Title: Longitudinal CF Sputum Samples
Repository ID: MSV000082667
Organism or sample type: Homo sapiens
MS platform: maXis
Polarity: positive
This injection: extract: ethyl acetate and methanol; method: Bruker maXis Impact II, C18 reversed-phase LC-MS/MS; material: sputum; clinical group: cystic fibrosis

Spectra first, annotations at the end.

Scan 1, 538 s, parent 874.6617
184.0744: 10000 [C5H15NO4P+]
689.5865: 438
813.5746: 792
814.5757: 484
872.6511: 833
874.6594: 959 [C52H93NO7P+ (precursor)]
Scan 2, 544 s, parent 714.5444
184.0737: 10000 [C5H15NO4P+]
185.0785: 795
337.2781: 726
339.2872: 610
542.4969: 1155
577.5217: 1235 [C37H69O4+]
666.4835: 1300 [C38H69NO6P+]
667.4913: 535
703.5762: 477
Scan 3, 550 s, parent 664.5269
171.1045: 617
181.0830: 537
184.0729: 10000 [C5H15NO4P+]
185.0768: 1227
187.1443: 585
190.1641: 577
221.1898: 641 [C15H25O+]
251.1238: 721
264.2703: 529
279.1521: 497
341.9074: 577
364.3586: 602 [C24H46NO+]
435.3494: 457
495.2658: 1451
522.2862: 634
552.3425: 1820
607.3964: 497
661.4348: 545
Scan 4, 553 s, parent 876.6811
184.0738: 10000 [C5H15NO4P+]
280.2661: 519
815.5921: 438
818.6101: 468 [C48H85NO7P+]
874.6647: 967
876.6901: 1462 [C52H95NO7P+ (precursor)]
Scan 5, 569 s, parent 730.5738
155.0112: 414 [C3H8O5P+]
184.0741: 10000 [C5H15NO4P+]
185.0747: 545
265.2524: 594 [C18H33O+]
308.3016: 478
337.2716: 2649
338.2760: 770
339.2885: 5654 [C21H39O3+]
340.2910: 1705
390.2707: 618
392.2901: 1697 [C24H40O4+•]
543.4852: 420
544.4972: 554
589.5524: 1504 [C39H73O3+]
668.4838: 558
Scan 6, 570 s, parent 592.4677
86.1002: 817
104.1103: 10000
105.1169: 730
125.0013: 1241
184.0734: 6221 [C5H15NO4P+]
185.0787: 428
592.4674: 4688 [C32H67NO6P+ (precursor)]
Scan 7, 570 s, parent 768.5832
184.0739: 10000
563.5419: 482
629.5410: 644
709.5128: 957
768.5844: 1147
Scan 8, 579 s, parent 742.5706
184.0741: 10000 [C5H15NO4P+]
603.5330: 2300 [C39H71O4+]
604.5351: 481
605.5487: 1075 [C39H73O4+]
683.4946: 444
742.5701: 439 [C42H81NO7P+ (precursor)]
Scan 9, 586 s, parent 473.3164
147.1180: 412
249.0673: 4045 [C13H14O3P+]
250.0684: 673
305.1294: 9658 [C17H22O3P+]
306.1358: 1733
361.1917: 10000 [C21H30O3P+]
362.1959: 2708
363.1974: 505
417.2547: 777 [C25H38O3P+]
418.2591: 469
Scan 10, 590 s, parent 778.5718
184.0744: 10000 [C5H15NO4P+]
185.0753: 1177
361.2718: 1030 [C23H37O3+]
385.2725: 490
387.2862: 764
389.3021: 1918
390.3055: 404
392.2895: 531
637.5479: 401
775.6217: 459
Scan 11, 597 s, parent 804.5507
146.9830: 708
184.0738: 10000 [C5H15NO4P+]
599.4977: 471
621.4854: 1511
622.4894: 803
745.4808: 1335 [C43H70O8P+]
746.4772: 651 [C42H69NO8P+]
804.5487: 2834 [C46H79NO8P+ (precursor)]
Scan 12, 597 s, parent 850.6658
184.0746: 10000
371.2412: 426
519.2748: 422
643.5993: 616 [C43H79O3+]
789.5846: 581
848.6567: 1455
850.6699: 1249 [C50H93NO7P+ (precursor)]
Scan 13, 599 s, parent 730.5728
184.0739: 10000 [C5H15NO4P+]
185.0735: 751
307.2979: 671
337.2706: 2979
339.2884: 6895 [C21H39O3+]
340.2942: 1315
365.3083: 421
392.2920: 2277 [C20H43NO4P+]
587.5348: 858
589.5557: 1227 [C39H73O3+]
590.5546: 555
591.5618: 450
Scan 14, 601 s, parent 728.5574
111.1189: 1012
121.1045: 658
135.1193: 504
149.1301: 726
184.0744: 7822 [C5H15NO4P+]
185.0746: 515
255.1179: 561 [C20H15+]
287.2707: 504
307.2937: 1008
337.2737: 2495 [C21H37O3+]
338.2737: 1490
339.2877: 10000 [C21H39O3+]
340.2923: 1433
363.2984: 1026
364.2546: 704
364.2913: 565
390.2757: 586 [C20H41NO4P+]
392.2943: 1473
393.2896: 486
542.4952: 1483 [C36H64NO2+]
543.4937: 1483 [C40H63+]
587.5363: 1066
588.5443: 629
589.5516: 2727
590.5593: 586
591.5716: 758 [C39H75O3+]
666.4894: 1716 [C38H69NO6P+]
725.5506: 697
Scan 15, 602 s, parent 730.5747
97.1060: 475
119.0884: 423
121.1024: 472
125.0006: 516 [C2H6O4P+]
184.0747: 10000 [C12H10NO+]
185.0728: 544
243.1346: 429 [C9H24O5P+]
265.2479: 522
293.2785: 423
294.3252: 612
308.2987: 438
337.2733: 1700 [C21H37O3+]
338.2769: 671
339.2888: 8921 [C21H39O3+]
340.2917: 1184
341.2945: 438
363.2880: 724 [C23H39O3+]
390.2817: 569
392.2901: 2935 [C24H40O4+•]
543.4971: 743
587.5361: 1188
588.5451: 525 [C35H75NO3P+]
589.5686: 1302 [C36H78O3P+]
590.5672: 414
591.5684: 973 [C39H75O3+]
728.5222: 504
Scan 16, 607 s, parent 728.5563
109.1055: 1389
146.9819: 1357
184.0750: 6367 [C12H10NO+]
292.3003: 811 [C20H38N+]
307.3031: 716
337.2726: 4565 [C21H37O3+]
338.2727: 1151
339.2893: 10000 [C21H39O3+]
340.2909: 1602
341.2955: 774
364.2574: 1093
365.3116: 1749
390.2722: 700
392.2885: 1602
393.2606: 679
393.2974: 854
523.4643: 965
542.4844: 2534
543.4922: 663
545.4507: 1177
563.5299: 1145
585.5234: 1346 [C39H69O3+]
587.5450: 2031
589.5554: 1893 [C39H73O3+]
666.4800: 1426
667.4840: 705
669.4370: 1113
725.5644: 1156
Scan 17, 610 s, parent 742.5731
184.0740: 10000 [C5H15NO4P+]
603.5331: 2206 [C39H71O4+]
604.5378: 930
605.5481: 1364 [C39H73O4+]
683.4945: 407
Scan 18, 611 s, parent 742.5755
184.0749: 10000 [C12H10NO+]
603.5309: 1396
604.5317: 601
605.5516: 1087 [C39H73O4+]
Scan 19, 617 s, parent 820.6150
154.0273: 447 [C3H9NO4P+]
177.1059: 447
182.1408: 426
184.0747: 10000 [C12H10NO+]
187.1530: 529
196.0694: 626
333.3070: 777
415.2264: 454
571.4528: 488
615.5724: 433 [C41H75O3+]
618.5335: 640
637.5522: 605
761.5358: 983
763.5339: 557
763.5959: 591 [C46H84O6P+]
764.5579: 743 [C44H79NO7P+]
812.6266: 447
818.5910: 1121
Scan 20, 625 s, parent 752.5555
131.0880: 704
141.1654: 601
146.9829: 5552
184.0742: 4973 [C5H15NO4P+]
203.1756: 1310
289.2897: 585 [C21H37+]
294.3176: 756
307.3018: 1672
337.2716: 1095
339.2832: 693
361.2721: 10000 [C23H37O3+]
362.2721: 1572
363.2833: 1111
364.2846: 1560 [C22H38NO3+]
392.2905: 1919 [C20H43NO4P+]
418.3038: 569
549.4933: 1516 [C38H63NO+•]
550.4881: 971
571.4651: 2969
572.4749: 1429
611.5313: 971
612.5386: 685
613.5580: 936 [C41H73O3+]
695.4570: 4143
696.4694: 812
697.4830: 800
707.5131: 621
752.5647: 896 [C43H79NO7P+ (precursor)]
Scan 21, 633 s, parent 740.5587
184.0737: 10000 [C5H15NO4P+]
185.0749: 509
339.2979: 428
582.4424: 714
603.5286: 2278
681.4745: 612
683.4907: 608
737.5181: 461
740.5643: 5952 [C42H79NO7P+ (precursor)]
Scan 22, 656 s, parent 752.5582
111.1417: 788
117.0721: 965
129.0551: 927 [C6H9O3+]
131.0870: 1482
133.1015: 908 [C10H13+]
146.9807: 1538
149.0986: 814
157.1057: 1041
164.0131: 795
184.0746: 5474
203.1809: 1311
269.2253: 1122 [C20H29+]
283.2643: 706 [C18H35O2+]
284.2689: 757
307.3031: 1349
361.2723: 10000 [C23H37O3+]
362.2765: 2358
392.2959: 2908 [C27H38NO+]
549.4766: 1160
550.4957: 776
571.4662: 2515
572.4680: 763
611.5338: 2283
613.5512: 1860
695.4669: 965
707.4968: 1085
709.5087: 933
750.5474: 920

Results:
1 (874.6617): [M+H]+ of PC O-44:7, C52H92NO7P (rule-based lipid annotation). Only the total of carbons and double bonds is known.
2 (714.5444): [M+H]+ of PC O-32:3, C40H76NO7P (rule-based lipid annotation). Sum composition; the individual chains are not resolved.
3 (664.5269): Lipid: PC O-28:0 (C36H74NO7P, [M+H]+).
4 (876.6811): Lipid: PC O-44:6 (C52H94NO7P, [M+H]+). Only the total of carbons and double bonds is known.
5 (730.5738): The ion is C41H81NO7P+. Class: Glycerophospholipids.
6 (592.4677): Lipid LPC O-24:1 (C32H66NO6P, [M+H]+), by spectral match. Double-bond position and branching are not determined. Class: ether lysophosphatidylcholine.
7 (768.5832): Unknown.
8 (742.5706): Level 3: PC O-34:3 | C42H80NO7P | [M+H]+.
9 (473.3164): Ion C29H46O3P+, likely [M+H]+ of C29H45O3P; structure open. Class: Benzene and substituted derivatives.
Possible structures for C29H45O3P [M+H]+ (probability): CC(C)(C)c1ccc(OP(C)(=O)Oc2ccc(C(C)(C)C)cc2C(C)(C)C)c(C(C)(C)C)c1: 0.25; bis(2,4-ditert-butylphenyl) methyl phosphite, COP(Oc1ccc(C(C)(C)C)cc1C(C)(C)C)Oc1ccc(C(C)(C)C)cc1C(C)(C)C: 0.14; Cc1cc(C(C)(C)C)c(OP(O)Oc2ccc(C(C)(C)C)cc2C(C)(C)C)c(C(C)(C)C)c1: 0.11; other: 0.50
10 (778.5718): Ion C45H81NO7P+, likely [M+H]+ of C45H80NO7P; structure open. Class: Glycerophospholipids. Confidence 0.93.
11 (804.5507): Lipid PC 38:7 (C46H78NO8P, [M+H]+); chains and positions are not fixed. Confidence 0.91.
12 (850.6658): Lipid: PC O-42:5 (C50H92NO7P, [M+H]+).
13 (730.5728): The ion is C41H81NO7P+. Class: Glycerophospholipids.
14 (728.5574): The ion is C41H79NO7P+. Class: Glycerophospholipids. Confidence 0.98.
15 (730.5747): The ion is C41H81NO7P+. Class: Glycerophospholipids.
16 (728.5563): The ion is C41H79NO7P+. Class: Glycerophospholipids. Confidence 1.00.
17 (742.5731): ether phosphatidylcholine; PC O-34:3; C42H80NO7P; [M+H]+.
18 (742.5755): [M+H]+ of PC O-34:3, C42H80NO7P (rule-based lipid annotation).
19 (820.6150): ether phosphatidylcholine; PC O-40:6; C48H86NO7P; [M+H]+. Only the total of carbons and double bonds is known.
20 (752.5555): The ion is C43H79NO7P+. Class: Glycerophospholipids. Confidence 0.91.
21 (740.5587): Lipid: PC O-34:4 (C42H78NO7P, [M+H]+).
22 (752.5582): The ion is C43H79NO7P+. Class: Glycerophospholipids.
